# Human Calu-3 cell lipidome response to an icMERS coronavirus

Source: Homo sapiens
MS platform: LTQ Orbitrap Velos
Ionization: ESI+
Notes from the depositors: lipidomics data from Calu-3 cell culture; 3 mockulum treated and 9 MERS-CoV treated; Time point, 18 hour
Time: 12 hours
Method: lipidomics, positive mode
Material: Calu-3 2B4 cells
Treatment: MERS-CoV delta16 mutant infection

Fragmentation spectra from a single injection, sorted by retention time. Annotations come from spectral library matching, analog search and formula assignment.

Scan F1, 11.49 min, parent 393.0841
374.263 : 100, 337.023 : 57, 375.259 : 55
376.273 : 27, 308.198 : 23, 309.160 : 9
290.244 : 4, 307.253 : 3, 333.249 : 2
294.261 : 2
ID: No annotation.

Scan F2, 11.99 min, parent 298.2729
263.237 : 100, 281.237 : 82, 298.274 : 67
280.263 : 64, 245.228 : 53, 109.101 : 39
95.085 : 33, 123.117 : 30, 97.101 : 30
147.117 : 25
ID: The ion is C18H36NO2+.
Assigned peaks: 95.085: C7H11+; 97.101: C7H13+; 109.101: C8H13+ (loss of C10H23NO2); 123.117: C9H15+ (loss of C9H21NO2); 147.117: C11H15+ (loss of C7H21NO2); 263.237: C18H31O+ (loss of H2O + NH3); 280.263: C18H34NO+ (loss of H2O); 298.274: precursor

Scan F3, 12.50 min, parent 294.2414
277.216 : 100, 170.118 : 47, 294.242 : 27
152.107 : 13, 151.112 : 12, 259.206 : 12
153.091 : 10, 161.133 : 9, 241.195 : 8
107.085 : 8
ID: The ion is C18H32NO2+. Likely class: Fatty Acyls.
Assigned peaks: 107.085: C8H11+ (loss of C10H21NO2); 151.112: C10H15O+ (loss of C8H17NO); 152.107: C9H14NO+ (loss of C9H18O); 153.091: C9H13O2+ (loss of C9H19N); 161.133: C12H17+ (loss of C6H15NO2); 170.118: C9H16NO2+ (loss of C9H16); 241.195: C18H25+ (loss of 2 H2O + NH3); 259.206: C18H27O+ (loss of H2O + NH3); 277.216: C18H29O2+ (loss of NH3); 294.242: precursor

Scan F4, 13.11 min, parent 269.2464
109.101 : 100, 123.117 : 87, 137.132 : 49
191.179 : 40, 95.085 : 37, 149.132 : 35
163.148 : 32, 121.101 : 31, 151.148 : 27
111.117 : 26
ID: Likely formula C17H32O2 ([M+H]+, ion C17H33O2+).
Assigned peaks: 95.085: C7H11+ (loss of C10H22O2); 109.101: C8H13+ (loss of C9H20O2); 111.117: C8H15+ (loss of C9H18O2); 121.101: C9H13+ (loss of C8H20O2); 123.117: C9H15+ (loss of C8H18O2); 137.132: C10H17+ (loss of C7H16O2); 151.148: C11H19+ (loss of C6H14O2); 191.179: C14H23+ (loss of C3H10O2)

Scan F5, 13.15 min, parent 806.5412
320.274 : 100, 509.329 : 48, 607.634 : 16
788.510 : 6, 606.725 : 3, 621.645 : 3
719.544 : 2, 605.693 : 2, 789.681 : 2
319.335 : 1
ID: No annotation.

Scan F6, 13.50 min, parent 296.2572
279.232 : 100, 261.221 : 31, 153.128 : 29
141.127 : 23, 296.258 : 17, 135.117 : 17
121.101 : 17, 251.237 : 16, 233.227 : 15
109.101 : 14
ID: The ion is C18H34NO2+.
Assigned peaks: 109.101: C8H13+ (loss of C10H21NO2); 121.101: C9H13+ (loss of C9H21NO2); 135.117: C10H15+ (loss of C8H19NO2); 141.127: C9H17O+ (loss of C9H17NO); 153.128: C10H17O+ (loss of C8H17NO); 233.227: C17H29+ (loss of CH5NO2); 251.237: C17H31O+ (loss of CH3NO); 261.221: C18H29O+ (loss of H2O + NH3); 279.232: C18H31O2+ (loss of NH3); 296.258: precursor

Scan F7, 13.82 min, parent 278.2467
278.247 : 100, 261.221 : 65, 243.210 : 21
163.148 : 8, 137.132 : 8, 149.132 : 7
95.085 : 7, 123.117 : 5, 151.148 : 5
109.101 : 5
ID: The ion is C18H32NO+.
Assigned peaks: 95.085: C7H11+ (loss of C11H21NO); 109.101: C8H13+ (loss of C10H19NO); 123.117: C9H15+ (loss of C9H17NO); 137.132: C10H17+ (loss of C8H15NO); 149.132: C11H17+ (loss of C7H15NO); 151.148: C11H19+ (loss of C7H13NO); 163.148: C12H19+ (loss of C6H13NO); 243.210: C18H27+ (loss of H2O + NH3); 261.221: C18H29O+ (loss of NH3); 278.247: precursor

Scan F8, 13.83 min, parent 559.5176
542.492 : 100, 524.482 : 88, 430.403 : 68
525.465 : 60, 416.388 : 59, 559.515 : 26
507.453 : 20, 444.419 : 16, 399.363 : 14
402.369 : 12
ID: Tentative composition C36H67N2O2+.
Assigned peaks: 399.363: C28H47O+ (loss of C8H20N2O); 416.388: C28H50NO+ (loss of C8H17NO); 430.403: C29H52NO+ (loss of C7H15NO); 444.419: C30H54NO+ (loss of C6H13NO); 524.482: C36H62NO+ (loss of H2O + NH3); 542.492: C36H64NO2+ (loss of NH3); 559.515: precursor

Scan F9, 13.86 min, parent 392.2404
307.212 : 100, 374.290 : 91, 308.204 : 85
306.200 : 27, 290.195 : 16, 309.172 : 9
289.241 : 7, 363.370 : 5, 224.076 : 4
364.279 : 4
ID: No confident match or formula.

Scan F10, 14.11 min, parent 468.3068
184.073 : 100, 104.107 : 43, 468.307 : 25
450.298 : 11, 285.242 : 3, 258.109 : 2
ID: Level 3: LPC 14:0 | C22H46NO7P | [M+H]+. The spectrum gives chain length, not branching or attachment site.
Assigned peaks: 104.107: C5H14NO+; 184.073: C5H15NO4P+; 450.298: C22H45NO6P+ (loss of H2O); 468.307: precursor

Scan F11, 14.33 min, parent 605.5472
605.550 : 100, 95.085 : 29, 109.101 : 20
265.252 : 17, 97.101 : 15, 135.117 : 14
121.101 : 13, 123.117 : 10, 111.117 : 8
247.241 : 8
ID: Likely formula C39H74O5 ([M+H-H2O]+, ion C39H73O4+). Likely class: Glycerolipids.
Assigned peaks: 95.085: C7H11+; 97.101: C7H13+; 109.101: C8H13+; 111.117: C8H15+; 121.101: C9H13+; 123.117: C9H15+; 135.117: C10H15+; 247.241: C18H31+; 265.252: C18H33O+; 605.550: precursor

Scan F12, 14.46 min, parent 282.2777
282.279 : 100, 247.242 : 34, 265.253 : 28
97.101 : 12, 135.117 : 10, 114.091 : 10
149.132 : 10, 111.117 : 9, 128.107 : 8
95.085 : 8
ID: FA 18:1 amide, C18H35NO, [M+H]+ (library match). Compound class: fatty acid amide.
Assigned peaks: 95.085: C7H11+ (loss of C11H25NO); 97.101: C7H13+ (loss of C11H23NO); 111.117: C8H15+ (loss of C10H21NO); 114.091: C6H12NO+ (loss of C12H24); 128.107: C7H14NO+ (loss of C11H22); 135.117: C10H15+ (loss of C8H21NO); 149.132: C11H17+ (loss of C7H19NO); 247.242: C18H31+ (loss of H2O + NH3); 265.253: C18H33O+ (loss of NH3); 282.279: precursor
